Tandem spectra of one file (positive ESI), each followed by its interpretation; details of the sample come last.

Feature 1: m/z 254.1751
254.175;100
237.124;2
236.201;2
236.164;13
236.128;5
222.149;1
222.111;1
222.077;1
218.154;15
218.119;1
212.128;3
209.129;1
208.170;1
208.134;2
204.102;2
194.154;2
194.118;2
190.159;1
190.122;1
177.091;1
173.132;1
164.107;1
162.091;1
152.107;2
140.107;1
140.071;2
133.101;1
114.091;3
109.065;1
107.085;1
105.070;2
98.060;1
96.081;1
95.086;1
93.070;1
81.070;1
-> Assigned ions: 236.164 C14H22NO2+, 218.154 C14H20NO+. The ion is C14H24NO3+. Observed at 219 s.

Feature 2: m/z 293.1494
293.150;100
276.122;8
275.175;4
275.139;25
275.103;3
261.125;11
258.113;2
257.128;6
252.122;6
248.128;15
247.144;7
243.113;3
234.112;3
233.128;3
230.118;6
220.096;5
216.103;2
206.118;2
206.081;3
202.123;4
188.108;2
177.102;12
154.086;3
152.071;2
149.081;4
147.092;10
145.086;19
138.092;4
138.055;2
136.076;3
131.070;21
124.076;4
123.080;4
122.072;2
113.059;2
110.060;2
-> Fragment formulas: 275.139 C15H19N2O3+, 248.128 C14H18NO3+, 177.102 C10H13N2O+, 147.092 C9H11N2+, 145.086 C7H13O3+, 131.070 C6H11O3+. The ion is C15H21N2O4+. Observed at 222 s.

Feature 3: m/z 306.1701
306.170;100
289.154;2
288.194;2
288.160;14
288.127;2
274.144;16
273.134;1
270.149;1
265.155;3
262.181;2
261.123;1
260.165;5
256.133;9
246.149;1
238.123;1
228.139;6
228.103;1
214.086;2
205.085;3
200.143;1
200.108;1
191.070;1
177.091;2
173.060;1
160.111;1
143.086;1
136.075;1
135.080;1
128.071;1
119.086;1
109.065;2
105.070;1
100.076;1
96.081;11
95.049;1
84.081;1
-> Peaks explained: 288.160 C17H22NO3+, 274.144 C16H20NO3+, 260.165 C16H22NO2+, 256.133 C16H18NO2+, 228.139 C15H18NO+, 96.081 C6H10N+. C17H24NO4+; most likely C17H23NO4 as [M+H]+. No structure assigned. Observed at 223 s.

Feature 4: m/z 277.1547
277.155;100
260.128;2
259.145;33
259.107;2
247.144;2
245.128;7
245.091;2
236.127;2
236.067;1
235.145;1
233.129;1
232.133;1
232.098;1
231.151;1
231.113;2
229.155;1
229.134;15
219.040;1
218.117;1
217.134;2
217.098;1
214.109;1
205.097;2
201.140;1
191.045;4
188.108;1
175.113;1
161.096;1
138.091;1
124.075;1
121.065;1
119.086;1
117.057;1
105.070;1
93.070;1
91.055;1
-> The ion is C15H21N2O3+. Observed at 225 s.

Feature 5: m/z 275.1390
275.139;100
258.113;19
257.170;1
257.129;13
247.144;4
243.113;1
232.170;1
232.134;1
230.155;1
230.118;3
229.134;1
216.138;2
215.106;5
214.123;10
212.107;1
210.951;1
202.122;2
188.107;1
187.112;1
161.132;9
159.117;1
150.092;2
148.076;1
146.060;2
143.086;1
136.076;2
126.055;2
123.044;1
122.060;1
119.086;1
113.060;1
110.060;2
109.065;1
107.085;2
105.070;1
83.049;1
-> Fragments: 258.113 C15H16NO3+, 257.129 C15H17N2O2+, 214.123 C14H16NO+. The ion is C15H19N2O3+. Observed at 231 s.

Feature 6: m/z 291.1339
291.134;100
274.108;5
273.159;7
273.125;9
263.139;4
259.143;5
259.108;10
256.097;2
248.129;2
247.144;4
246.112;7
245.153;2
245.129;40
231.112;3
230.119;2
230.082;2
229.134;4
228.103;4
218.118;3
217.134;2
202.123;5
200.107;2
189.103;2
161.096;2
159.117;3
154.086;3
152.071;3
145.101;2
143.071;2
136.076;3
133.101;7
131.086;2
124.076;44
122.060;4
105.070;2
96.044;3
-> Main product ions: 245.129 C14H17N2O2+, 124.076 C7H10NO+. The ion is C15H19N2O4+. Observed at 236 s.

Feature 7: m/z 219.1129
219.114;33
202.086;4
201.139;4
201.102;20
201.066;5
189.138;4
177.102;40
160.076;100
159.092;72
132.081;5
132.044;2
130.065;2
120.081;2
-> Assigned ions: 201.102 C12H13N2O+, 177.102 C10H13N2O+, 160.076 C10H10NO+, 159.092 C10H11N2+. Level 3: related to the [M+H]+ ion of C5:0 Serotonin, CCCCC(=O)NCCc1c[nH]c2ccc(O)cc12, with -C3H6 (-42.0470 Da). Ion C12H15N2O2+, neutral C12H14N2O2. The link is tentative. Observed at 238 s.

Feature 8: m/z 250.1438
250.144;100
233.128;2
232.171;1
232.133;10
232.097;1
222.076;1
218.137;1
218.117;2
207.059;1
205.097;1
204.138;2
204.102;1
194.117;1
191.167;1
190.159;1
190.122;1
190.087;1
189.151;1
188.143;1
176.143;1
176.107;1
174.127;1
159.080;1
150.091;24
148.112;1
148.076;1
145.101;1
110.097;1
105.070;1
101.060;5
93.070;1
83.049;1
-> Peaks explained: 232.133 C14H18NO2+, 150.091 C9H12NO+, 101.060 C5H9O2+. The ion is C14H20NO3+. Observed at 240 s.

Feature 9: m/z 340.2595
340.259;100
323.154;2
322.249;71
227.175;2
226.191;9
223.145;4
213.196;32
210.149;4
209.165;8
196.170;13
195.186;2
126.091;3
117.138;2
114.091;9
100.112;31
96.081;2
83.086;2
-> Peaks explained: 322.249 C18H32N3O2+, 226.191 C12H24N3O+, 213.196 C12H25N2O+, 196.170 C12H22NO+, 114.091 C6H12NO+, 100.112 C6H14N+. The ion is C18H34N3O3+. Class: Lactams. Observed at 241 s.

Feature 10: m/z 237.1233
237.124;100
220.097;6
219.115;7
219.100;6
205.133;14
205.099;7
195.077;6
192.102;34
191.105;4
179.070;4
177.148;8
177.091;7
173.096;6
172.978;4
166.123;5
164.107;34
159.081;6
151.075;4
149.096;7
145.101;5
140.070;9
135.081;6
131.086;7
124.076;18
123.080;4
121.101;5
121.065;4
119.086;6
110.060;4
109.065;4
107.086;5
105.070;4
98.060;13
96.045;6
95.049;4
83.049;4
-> Best ion formula, uncertain: C12H17N2O3+. Observed at 244 s.

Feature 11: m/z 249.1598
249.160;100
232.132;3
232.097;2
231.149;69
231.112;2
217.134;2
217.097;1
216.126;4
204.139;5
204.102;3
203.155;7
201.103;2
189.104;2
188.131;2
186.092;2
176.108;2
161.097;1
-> Fragments: 231.149 C14H19N2O+, 204.139 C13H18NO+, 203.155 C13H19N2+. The ion is C14H21N2O2+. Observed at 245 s.

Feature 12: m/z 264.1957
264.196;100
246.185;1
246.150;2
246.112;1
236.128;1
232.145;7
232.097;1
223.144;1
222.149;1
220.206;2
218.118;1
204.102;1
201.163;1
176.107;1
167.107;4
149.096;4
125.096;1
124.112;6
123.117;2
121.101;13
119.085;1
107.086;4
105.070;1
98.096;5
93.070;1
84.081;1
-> Fragments: 149.096 C10H13O+, 124.112 C8H14N+, 98.096 C6H12N+. The ion is C16H26NO2+. Observed at 245 s.

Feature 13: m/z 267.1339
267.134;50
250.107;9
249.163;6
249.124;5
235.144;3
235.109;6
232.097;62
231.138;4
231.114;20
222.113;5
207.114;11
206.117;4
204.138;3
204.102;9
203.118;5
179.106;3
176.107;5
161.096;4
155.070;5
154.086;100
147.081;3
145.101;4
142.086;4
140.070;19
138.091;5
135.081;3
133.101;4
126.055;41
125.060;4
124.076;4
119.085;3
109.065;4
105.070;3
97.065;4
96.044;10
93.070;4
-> Assigned ions: 232.097 C13H14NO3+, 204.102 C12H14NO2+, 154.086 C8H12NO2+, 140.070 C7H10NO2+, 126.055 C6H8NO2+, 96.044 C5H6NO+. The ion is C13H19N2O4+. Observed at 246 s.

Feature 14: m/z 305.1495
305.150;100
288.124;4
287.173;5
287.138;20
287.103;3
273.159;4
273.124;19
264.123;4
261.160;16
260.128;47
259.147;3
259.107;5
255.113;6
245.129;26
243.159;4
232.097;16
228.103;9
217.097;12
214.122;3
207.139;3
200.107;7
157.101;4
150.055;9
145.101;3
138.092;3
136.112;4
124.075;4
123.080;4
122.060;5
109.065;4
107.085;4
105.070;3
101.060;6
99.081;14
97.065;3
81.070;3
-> Assigned ions: 287.138 C16H19N2O3+, 260.128 C15H18NO3+, 245.129 C14H17N2O2+. The ion is C16H21N2O4+. Observed at 246 s.

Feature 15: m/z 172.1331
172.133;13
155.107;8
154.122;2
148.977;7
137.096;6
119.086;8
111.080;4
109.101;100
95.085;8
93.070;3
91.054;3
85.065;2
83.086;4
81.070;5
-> Main product ions: 155.107 C9H15O2+, 137.096 C9H13O+, 119.086 C9H11+, 109.101 C8H13+, 95.085 C7H11+, 81.070 C6H9+. C9H18NO2+; most likely C9H14O2 as [M+NH4]+. No structure assigned. Observed at 247 s.

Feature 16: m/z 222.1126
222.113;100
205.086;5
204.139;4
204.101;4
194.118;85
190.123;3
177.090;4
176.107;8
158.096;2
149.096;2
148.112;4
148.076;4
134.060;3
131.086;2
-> Fragment formulas: 205.086 C12H13O3+, 194.118 C11H16NO2+, 176.107 C11H14NO+. The ion is C12H16NO3+. Observed at 249 s.

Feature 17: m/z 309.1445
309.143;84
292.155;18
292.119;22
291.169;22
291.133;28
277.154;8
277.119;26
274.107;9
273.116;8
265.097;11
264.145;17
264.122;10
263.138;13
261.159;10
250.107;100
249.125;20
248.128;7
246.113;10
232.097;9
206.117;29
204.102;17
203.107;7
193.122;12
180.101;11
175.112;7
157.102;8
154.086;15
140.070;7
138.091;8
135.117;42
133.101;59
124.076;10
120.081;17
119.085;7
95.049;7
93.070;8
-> Fragment formulas: 292.119 C15H18NO5+, 277.119 C14H17N2O4+, 250.107 C13H16NO4+, 206.117 C12H16NO2+, 135.117 C10H15+, 133.101 C10H13+. The ion is C15H21N2O5+. Observed at 250 s.

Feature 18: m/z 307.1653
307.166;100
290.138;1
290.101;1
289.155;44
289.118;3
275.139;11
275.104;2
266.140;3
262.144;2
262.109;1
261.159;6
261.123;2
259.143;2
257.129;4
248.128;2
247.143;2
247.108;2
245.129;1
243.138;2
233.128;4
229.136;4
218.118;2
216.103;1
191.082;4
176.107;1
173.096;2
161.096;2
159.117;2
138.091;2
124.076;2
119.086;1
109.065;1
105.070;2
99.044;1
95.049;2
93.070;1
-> The ion is C16H23N2O4+. Observed at 253 s.

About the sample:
Source given for the study: environmental samples
MS platform: Q Exactive
Material: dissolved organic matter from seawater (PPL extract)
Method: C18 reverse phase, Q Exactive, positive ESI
Extract: solid phase extraction (PPL), methanol
Project: Lab ETNP 2017 and 2018
Tags: DOM, marine metabolomes
